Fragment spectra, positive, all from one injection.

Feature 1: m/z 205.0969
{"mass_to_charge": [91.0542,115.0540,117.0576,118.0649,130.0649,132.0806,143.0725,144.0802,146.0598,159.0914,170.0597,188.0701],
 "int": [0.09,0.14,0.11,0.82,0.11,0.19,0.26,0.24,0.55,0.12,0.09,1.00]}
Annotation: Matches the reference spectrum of Tryptophan. Formula C11H12N2O2, ion [M+H]+, structure NC(Cc1c[nH]c2ccccc12)C(=O)O. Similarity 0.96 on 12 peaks. Observed at 1.0 min.
Fragment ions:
188.0701 C11H10NO2+
170.0597 C11H8NO+
159.0914 C10H11N2+ tryptophan immonium
146.0598 C9H8NO+
144.0802 C10H10N+
143.0725 C10H9N+•
132.0806 C9H10N+ (*Cc1c[nH]c2ccccc12)
130.0649 C9H8N+ indolylmethyl (quinolinium)
118.0649 C8H8N+ (*c1c[nH]c2ccccc12)
117.0576 C8H7N+•
115.0540 C9H7+
91.0542 C7H7+

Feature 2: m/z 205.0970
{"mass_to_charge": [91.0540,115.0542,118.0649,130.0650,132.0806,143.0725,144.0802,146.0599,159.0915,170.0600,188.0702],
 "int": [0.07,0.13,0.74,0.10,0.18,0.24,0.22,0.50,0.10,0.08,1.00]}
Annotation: Neutral formula C11H12N2O2 ([M+H]+); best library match Tryptophan, SMILES c1(CC(N)C(=O)O)c[nH]c2ccccc12. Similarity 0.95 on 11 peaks. Observed at 1.1 min.
Fragment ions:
188.0702 C11H10NO2+
170.0600 C11H8NO+
159.0915 C10H11N2+ tryptophan immonium
146.0599 C9H8NO+
144.0802 C10H10N+
143.0725 C10H9N+•
132.0806 C9H10N+ (*Cc1c[nH]c2ccccc12)
130.0650 C9H8N+ indolylmethyl (quinolinium)
118.0649 C8H8N+ (*c1c[nH]c2ccccc12)
115.0542 C9H7+
91.0540 C7H7+

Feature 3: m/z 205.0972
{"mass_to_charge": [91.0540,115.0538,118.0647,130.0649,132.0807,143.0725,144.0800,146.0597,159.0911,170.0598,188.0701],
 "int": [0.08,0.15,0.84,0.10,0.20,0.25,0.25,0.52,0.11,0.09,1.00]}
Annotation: Tryptophan, C11H12N2O2, [M+H]+, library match (level 2). SMILES NC(Cc1c[nH]c2ccccc12)C(=O)O. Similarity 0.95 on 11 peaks. Observed at 1.3 min.
Fragment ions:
188.0701 C11H10NO2+
170.0598 C11H8NO+
159.0911 C10H11N2+ tryptophan immonium
146.0597 C9H8NO+
144.0800 C10H10N+
143.0725 C10H9N+•
132.0807 C9H10N+ (*Cc1c[nH]c2ccccc12)
130.0649 C9H8N+ indolylmethyl (quinolinium)
118.0647 C8H8N+ (*c1c[nH]c2ccccc12)
115.0538 C9H7+
91.0540 C7H7+

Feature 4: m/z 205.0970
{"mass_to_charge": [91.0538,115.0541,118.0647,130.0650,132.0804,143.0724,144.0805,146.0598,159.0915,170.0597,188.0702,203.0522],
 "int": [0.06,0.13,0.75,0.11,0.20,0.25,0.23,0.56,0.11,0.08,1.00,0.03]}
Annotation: Tryptophan, C11H12N2O2, [M+H]+, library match (level 2). SMILES NC(Cc1c[nH]c2ccccc12)C(=O)O. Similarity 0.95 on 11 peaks. Observed at 1.3 min.
Fragment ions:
188.0702 C11H10NO2+
170.0597 C11H8NO+
159.0915 C10H11N2+ tryptophan immonium
146.0598 C9H8NO+
144.0805 C10H10N+
143.0724 C10H9N+•
132.0804 C9H10N+ (*Cc1c[nH]c2ccccc12)
130.0650 C9H8N+ indolylmethyl (quinolinium)
118.0647 C8H8N+ (*c1c[nH]c2ccccc12)
115.0541 C9H7+
91.0538 C7H7+

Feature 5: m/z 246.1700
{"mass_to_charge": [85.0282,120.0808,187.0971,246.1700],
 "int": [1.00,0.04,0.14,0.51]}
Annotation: Ion formula C12H24NO4+; adduct and structure open. (p = 0.99). Observed at 1.6 min.
Fragment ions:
246.1700 C12H24NO4+ precursor
187.0971 C9H15O4+
120.0808 C8H10N+
85.0282 C4H5O2+

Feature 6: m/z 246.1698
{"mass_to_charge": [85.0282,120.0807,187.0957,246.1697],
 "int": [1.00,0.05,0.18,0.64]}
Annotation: Ion formula C12H24NO4+; adduct and structure open. (p = 0.99). Observed at 1.8 min.
Fragment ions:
246.1697 C12H24NO4+ precursor
187.0957 C9H15O4+
120.0807 C8H10N+
85.0282 C4H5O2+

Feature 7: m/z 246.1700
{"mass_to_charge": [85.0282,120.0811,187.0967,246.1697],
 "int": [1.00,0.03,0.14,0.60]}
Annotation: Ion formula C12H24NO4+; adduct and structure open. (p = 0.99). Observed at 2.0 min.
Fragment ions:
246.1697 C12H24NO4+ precursor
187.0967 C9H15O4+
85.0282 C4H5O2+

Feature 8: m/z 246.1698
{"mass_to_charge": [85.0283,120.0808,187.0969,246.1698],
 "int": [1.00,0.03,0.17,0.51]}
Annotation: Ion formula C12H24NO4+; adduct and structure open. (p = 0.99). Observed at 2.1 min.
Fragment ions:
246.1698 C12H24NO4+ precursor
187.0969 C9H15O4+
85.0283 C4H5O2+

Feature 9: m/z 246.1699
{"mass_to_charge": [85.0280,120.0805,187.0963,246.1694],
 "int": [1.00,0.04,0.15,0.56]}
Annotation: Ion formula C12H24NO4+; adduct and structure open. (p = 0.99). Observed at 2.3 min.
Fragment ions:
246.1694 C12H24NO4+ precursor
187.0963 C9H15O4+
120.0805 C8H10N+
85.0280 C4H5O2+

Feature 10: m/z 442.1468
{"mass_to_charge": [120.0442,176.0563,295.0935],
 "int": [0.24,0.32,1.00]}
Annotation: [M+H]+ of C19H19N7O6: folic acid, Nc1nc(=O)c2nc(CNc3ccc(C(=O)NC(CCC(=O)O)C(=O)O)cc3)cnc2[nH]1. (p = 0.98). Observed at 3.5 min.
Possible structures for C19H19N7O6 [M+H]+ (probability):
folic acid, Nc1nc(=O)c2nc(CNc3ccc(C(=O)NC(CCC(=O)O)C(=O)O)cc3)cnc2[nH]1: 98%
other: 2%
Fragment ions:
295.0935 C14H11N6O2+ (*C(=O)c1ccc(NCc2cnc3[nH]c(N)nc(=O)c3n2)cc1)
176.0563 C7H6N5O+ (*Cc1cnc2[nH]c(N)nc(=O)c2n1)
120.0442 C7H6NO+

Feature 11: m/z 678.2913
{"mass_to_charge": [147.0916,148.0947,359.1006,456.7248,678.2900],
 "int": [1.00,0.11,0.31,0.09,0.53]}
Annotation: Not annotated. Observed at 4.2 min.

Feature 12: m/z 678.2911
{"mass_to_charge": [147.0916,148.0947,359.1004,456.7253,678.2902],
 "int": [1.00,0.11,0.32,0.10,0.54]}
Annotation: Not annotated. Observed at 4.3 min.

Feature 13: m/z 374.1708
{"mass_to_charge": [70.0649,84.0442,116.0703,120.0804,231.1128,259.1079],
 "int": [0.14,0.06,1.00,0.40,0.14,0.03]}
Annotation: Ion formula C19H24N3O5+; adduct and structure open. (p = 1.00). Observed at 5.0 min.
Fragment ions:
231.1128 C13H15N2O2+
120.0804 C8H10N+
116.0703 C5H10NO2+
84.0442 C4H6NO+
70.0649 C4H8N+

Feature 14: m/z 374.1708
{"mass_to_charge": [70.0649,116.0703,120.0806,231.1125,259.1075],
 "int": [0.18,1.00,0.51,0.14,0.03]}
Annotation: Ion formula C19H24N3O5+; adduct and structure open. (p = 1.00). Observed at 5.1 min.
Fragment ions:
231.1125 C13H15N2O2+
120.0806 C8H10N+
116.0703 C5H10NO2+
70.0649 C4H8N+

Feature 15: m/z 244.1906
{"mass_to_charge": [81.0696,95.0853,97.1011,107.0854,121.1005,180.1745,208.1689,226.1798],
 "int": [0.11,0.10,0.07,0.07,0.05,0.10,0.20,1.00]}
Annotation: C13H26NO3+; most likely C13H25NO3 as [M+H]+. No structure assigned. (p = 0.95). Observed at 7.7 min.
Possible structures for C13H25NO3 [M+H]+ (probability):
13-amino-13-oxotridecanoic acid, NC(=O)CCCCCCCCCCCC(=O)O (in silico): 21%
other: 79%
Fragment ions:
226.1798 C13H24NO2+
208.1689 C13H22NO+
180.1745 C12H22N+
121.1005 C9H13+
107.0854 C8H11+
97.1011 C7H13+
95.0853 C7H11+
81.0696 C6H9+

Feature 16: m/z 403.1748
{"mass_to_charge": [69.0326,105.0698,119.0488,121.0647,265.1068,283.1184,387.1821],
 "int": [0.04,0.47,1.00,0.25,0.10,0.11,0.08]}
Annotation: C22H27O7+; most likely C22H26O7 as [M+H]+. No structure assigned. (p = 0.94). Observed at 9.2 min.
Possible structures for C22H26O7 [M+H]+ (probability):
Cc1ccc(C2OC3COC(c4ccc(CO)cc4)OC3C(C(O)CO)O2)cc1 (in silico): 6%
Cc1ccc(C2OCC3OC(c4ccc(CO)cc4)OC(C(O)CO)C3O2)cc1 (in silico): 4%
Cc1ccc(C(=O)OCC(O)C(O)C(O)C2COC(c3ccc(C)cc3)O2)cc1 (in silico): 4%
other: 86%
Fragment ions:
265.1068 C14H17O5+
121.0647 C8H9O+
119.0488 C8H7O+
105.0698 C8H9+
69.0326 C4H5O+

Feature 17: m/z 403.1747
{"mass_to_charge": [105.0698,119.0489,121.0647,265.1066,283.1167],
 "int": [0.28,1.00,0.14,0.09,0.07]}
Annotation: C22H27O7+; most likely C22H26O7 as [M+H]+. No structure assigned. (p = 0.94). Observed at 9.2 min.
Possible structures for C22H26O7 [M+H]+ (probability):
Cc1ccc(C2OC3COC(c4ccc(CO)cc4)OC3C(C(O)CO)O2)cc1 (in silico): 6%
Cc1ccc(C2OCC3OC(c4ccc(CO)cc4)OC(C(O)CO)C3O2)cc1 (in silico): 4%
Cc1ccc(C(=O)OCC(O)C(O)C(O)C2COC(c3ccc(C)cc3)O2)cc1 (in silico): 4%
other: 86%
Fragment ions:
283.1167 C14H19O6+
265.1066 C14H17O5+
121.0647 C8H9O+
119.0489 C8H7O+
105.0698 C8H9+

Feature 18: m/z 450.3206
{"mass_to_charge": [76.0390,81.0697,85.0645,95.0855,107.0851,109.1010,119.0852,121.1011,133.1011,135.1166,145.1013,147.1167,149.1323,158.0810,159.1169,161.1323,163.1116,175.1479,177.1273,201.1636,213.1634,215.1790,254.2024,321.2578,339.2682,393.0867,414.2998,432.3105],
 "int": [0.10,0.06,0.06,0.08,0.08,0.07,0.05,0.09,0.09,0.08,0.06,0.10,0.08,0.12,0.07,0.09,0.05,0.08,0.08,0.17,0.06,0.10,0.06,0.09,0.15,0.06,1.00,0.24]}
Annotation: Neutral formula C26H43NO5 ([M+H]+); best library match Glycoursodeoxycholic acid, SMILES C1CC2C3C(O)CC4CC(O)CCC4(C)C3CCC2(C)C1C(C)CCC(=O)NCC(=O)O. The spectrum does not separate it from glycodeoxycholic acid (CC(CCC(=O)NCC(=O)O)C1CCC2C3CCC4CC(O)CCC4(C)C3CC(O)C12C). Observed at 9.3 min.
Fragment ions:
432.3105 C26H42NO4+
414.2998 C26H40NO3+
339.2682 C24H35O+
321.2578 C24H33+
215.1790 C16H23+
213.1634 C16H21+
201.1636 C15H21+
177.1273 C12H17O+
175.1479 C13H19+
163.1116 C11H15O+
161.1323 C12H17+
159.1169 C12H15+
158.0810 C7H12NO3+
149.1323 C11H17+
147.1167 C11H15+
145.1013 C11H13+
135.1166 C10H15+
133.1011 C10H13+
121.1011 C9H13+
119.0852 C9H11+
109.1010 C8H13+
107.0851 C8H11+
95.0855 C7H11+
85.0645 C5H9O+
81.0697 C6H9+
76.0390 C2H6NO2+

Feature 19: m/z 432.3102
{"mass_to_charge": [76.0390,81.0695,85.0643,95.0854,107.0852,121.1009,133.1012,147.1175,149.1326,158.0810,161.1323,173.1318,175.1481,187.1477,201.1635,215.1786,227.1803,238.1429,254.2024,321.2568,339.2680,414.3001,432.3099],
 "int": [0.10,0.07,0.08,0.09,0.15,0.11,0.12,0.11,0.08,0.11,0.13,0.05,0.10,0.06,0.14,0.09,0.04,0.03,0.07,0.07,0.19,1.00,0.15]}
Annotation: Ion formula C26H42NO4+; adduct and structure open. Possibly formed in the source. (p = 1.00). Observed at 9.3 min.
Fragment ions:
432.3099 C26H42NO4+ precursor
414.3001 C26H40NO3+
339.2680 C24H35O+
321.2568 C24H33+
215.1786 C16H23+
201.1635 C15H21+
187.1477 C14H19+
175.1481 C13H19+
173.1318 C13H17+
161.1323 C12H17+
158.0810 C7H12NO3+
149.1326 C11H17+
147.1175 C11H15+
133.1012 C10H13+
121.1009 C9H13+
107.0852 C8H11+
95.0854 C7H11+
85.0643 C5H9O+
81.0695 C6H9+
76.0390 C2H6NO2+

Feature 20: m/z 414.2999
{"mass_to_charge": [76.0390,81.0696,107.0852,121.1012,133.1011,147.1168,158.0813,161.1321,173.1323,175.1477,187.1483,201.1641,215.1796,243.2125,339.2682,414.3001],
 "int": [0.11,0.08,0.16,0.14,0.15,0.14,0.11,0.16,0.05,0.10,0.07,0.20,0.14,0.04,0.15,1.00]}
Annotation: Ion formula C26H40NO3+; adduct and structure open. Class: Steroids and steroid derivatives. Possibly formed in the source. (p = 1.00). Observed at 9.3 min.
Fragment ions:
414.3001 C26H40NO3+ precursor
339.2682 C24H35O+
215.1796 C16H23+
201.1641 C15H21+
187.1483 C14H19+
175.1477 C13H19+
173.1323 C13H17+
161.1321 C12H17+
158.0813 C7H12NO3+
147.1168 C11H15+
133.1011 C10H13+
121.1012 C9H13+
107.0852 C8H11+
81.0696 C6H9+
76.0390 C2H6NO2+

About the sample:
Acquired on: impact II
This injection: run type: blank
Data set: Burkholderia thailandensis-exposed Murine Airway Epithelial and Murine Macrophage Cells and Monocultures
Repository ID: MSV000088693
